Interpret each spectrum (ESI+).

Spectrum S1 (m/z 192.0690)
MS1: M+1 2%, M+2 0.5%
56.0503|419 C3H6N+
61.0115|414 C2H5S+
68.0503|51 C4H6N+
74.0243|26 C2H4NO2+
75.0085|30
75.0545|23
98.0606|443 C5H8NO+
104.0533|702 C4H10NS+
107.8753|23
108.8629|26
108.9059|24
133.0319|215 C5H9O2S+
144.0655|1000 C6H10NO3+
146.0634|323 C6H12NOS+
150.0583|669 C5H12NO2S+
174.0579|49 C7H12NO2S+
174.1490|110
192.0664|50
ID: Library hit: N-acetyl-dl-methionine; C7H13NO3S; [M+H]+; C(C)(=O)NC(CCSC)C(=O)O. Could also be CCCC(=O)NC(CS)C(=O)O. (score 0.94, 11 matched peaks). Retention 4.0 min.

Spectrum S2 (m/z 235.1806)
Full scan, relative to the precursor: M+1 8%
58.0660|57 C3H8N+
86.0971|1000 C5H12N+
217.0974|40
235.1806|475 precursor
ID: Likely formula C14H22N2O ([M+H]+, ion C14H23N2O+). Retention 4.0 min.

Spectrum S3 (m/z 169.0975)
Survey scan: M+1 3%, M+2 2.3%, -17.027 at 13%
53.0395|18
58.9321|12
66.0345|10
68.0504|10
70.0658|14
75.9412|9
77.9359|10
78.0344|42 C5H4N+
79.0545|12
80.0504|11
81.0708|14
82.8719|10
82.9508|10
82.9664|11
95.0506|10
95.0610|17
96.0448|18 C5H6NO+
96.0641|12
105.0452|36 C6H5N2+
105.0709|11
106.0654|21 C7H8N+
107.8742|11
109.0763|18
121.0760|73 C7H9N2+
122.0843|20
123.0557|39 C6H7N2O+
123.0801|9
123.0914|13
133.0762|221 C8H9N2+
151.0867|457 C8H11N2O+
154.9000|11
154.9205|9
169.0973|1000 precursor
ID: Likely formula C8H12N2O2 ([M+H]+, ion C8H13N2O2+). Likely class: Diazines. Retention 4.1 min.
Structure candidates for C8H12N2O2 [M+H]+, most likely first: 2-[5-(2-hydroxyethyl)pyrazin-2-yl]ethanol, OCCc1cnc(CCO)cn1 (0.24) | 2-[6-(2-hydroxyethyl)pyrazin-2-yl]ethanol, OCCc1cncc(CCO)n1 (0.15) | 2-[3-(2-hydroxyethyl)pyrazin-2-yl]ethanol, OCCc1nccnc1CCO (0.04) | none of these (0.57)

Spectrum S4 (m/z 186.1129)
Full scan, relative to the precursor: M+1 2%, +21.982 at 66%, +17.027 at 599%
83.0735|28
97.0890|75
98.0607|46 C5H8NO+
112.0760|140 C6H10NO+
140.0710|200
140.1071|1000 C8H14NO+
186.1123|787 precursor
ID: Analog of 1-Methylpiperidine-2-carboxylic acid (CN1CCCCC1C(=O)O); mass difference +42.0106, +C2H2O. 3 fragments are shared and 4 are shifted. Likely C9H15NO3, observed as [M+H]+. The link is tentative. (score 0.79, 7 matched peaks). Retention 4.7 min.

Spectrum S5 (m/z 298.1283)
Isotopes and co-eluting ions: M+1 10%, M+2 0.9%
79.0548|34
87.0322|80
91.0548|101 C7H7+
103.0544|94 C8H7+
105.0702|62 C8H9+
120.0809|128 C8H10N+
130.0655|36 C9H8N+
132.0808|50 C9H10N+
144.0810|38 C10H10N+
166.0860|44 C9H12NO2+
216.1011|35
234.1126|303 C13H16NO3+
252.1232|81 C13H18NO4+
262.1074|312 C14H16NO4+
280.1180|1000 C14H18NO5+
298.1288|144 precursor
ID: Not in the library, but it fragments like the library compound (O=CC(NC(Cc1ccccc1)C(=O)O)C(O)C(O)C(O)CO) offset by -30.0106 = -CH2O. (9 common, 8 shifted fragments) Likely C14H19NO6, observed as [M+H]+. The scaffold is a hypothesis. Retention 4.9 min.

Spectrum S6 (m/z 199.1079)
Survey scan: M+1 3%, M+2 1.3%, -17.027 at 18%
53.9422|17
58.9306|21
66.0347|21 C4H4N+
69.0708|21 C5H9+
70.0660|35 C4H8N+
74.0972|22 C4H12N+
75.8762|25
75.8983|42
75.9102|22
76.0203|18
82.9033|20
94.0659|31 C6H8N+
95.0387|29
95.0762|20
108.0681|19
109.0766|40 C6H9N2+
121.0762|144 C7H9N2+
122.0842|21
125.0711|25 C6H9N2O+
129.8743|18
133.0756|62 C8H9N2+
135.0919|104 C8H11N2+
137.0716|20 C7H9N2O+
145.0764|23 C9H9N2+
151.0865|91 C8H11N2O+
153.1022|25 C8H13N2O+
154.8284|22
156.1018|39 C8H14NO2+
163.0866|328 C9H11N2O+
181.0976|446 C9H13N2O2+
182.0802|18
188.0577|20
199.1078|1000 precursor
ID: Likely formula C9H14N2O3 ([M+H]+, ion C9H15N2O3+). Likely class: Diazines. Retention 4.9 min.
Structure candidates for C9H14N2O3 [M+H]+, most likely first: 2-Methyl-3-(2',3',4'-trihydroxybutyl)pyrazine, Cc1nccnc1CC(O)C(O)CO (0.26) | 4-(6-methylpyrazin-2-yl)butane-1,2,3-triol, Cc1cncc(CC(O)C(O)CO)n1 (0.22) | none of these (0.52)

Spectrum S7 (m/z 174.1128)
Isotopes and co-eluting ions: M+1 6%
55.0551|22
56.0504|56 C3H6N+
71.0737|24
100.0763|257 C5H10NO+
110.0969|66 C7H12N+
128.1072|1000 C7H14NO+
156.1027|60 C8H14NO2+
174.1131|175 precursor
ID: Likely formula C8H15NO3 ([M+H]+, ion C8H16NO3+). Retention 4.9 min.
Structure candidates for C8H15NO3 [M+H]+, most likely first: 3-methyl-2-(2-oxopropylamino)butanoic acid, CC(=O)CNC(C(=O)O)C(C)C (0.44) | 2,6,6-trimethylmorpholine-3-carboxylic acid, CC1OC(C)(C)CNC1C(=O)O (0.07) | CC(C=O)NC(C(=O)O)C(C)C (0.05) | none of these (0.44)

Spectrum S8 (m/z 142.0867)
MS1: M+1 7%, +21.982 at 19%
55.0551|179 C4H7+
58.9351|25
69.0707|238 C5H9+
69.8809|20
69.9220|21
72.0815|31
72.9081|24
72.9725|26
76.0171|34
76.1096|26
82.9234|26
83.0816|24
96.0813|911 C6H10N+
98.0605|46 C5H8NO+
104.9360|20
107.8741|26
107.8819|24
124.0755|22
132.8459|26
142.0863|1000 precursor
ID: Ion formula C7H12NO2+; adduct and structure open. Retention 5.2 min.

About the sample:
Species: Homo sapiens
Instrument: Thermo Q Exactive HF hybrid Orbitrap
Clinical group: peanut allergic
Material: feces
Sample: allergic infant: Allergic 8 yrs; chromatography: HILIC; SeQuant ZIC-pHILIC (150 x 2.1 mm,5um)
Dataset: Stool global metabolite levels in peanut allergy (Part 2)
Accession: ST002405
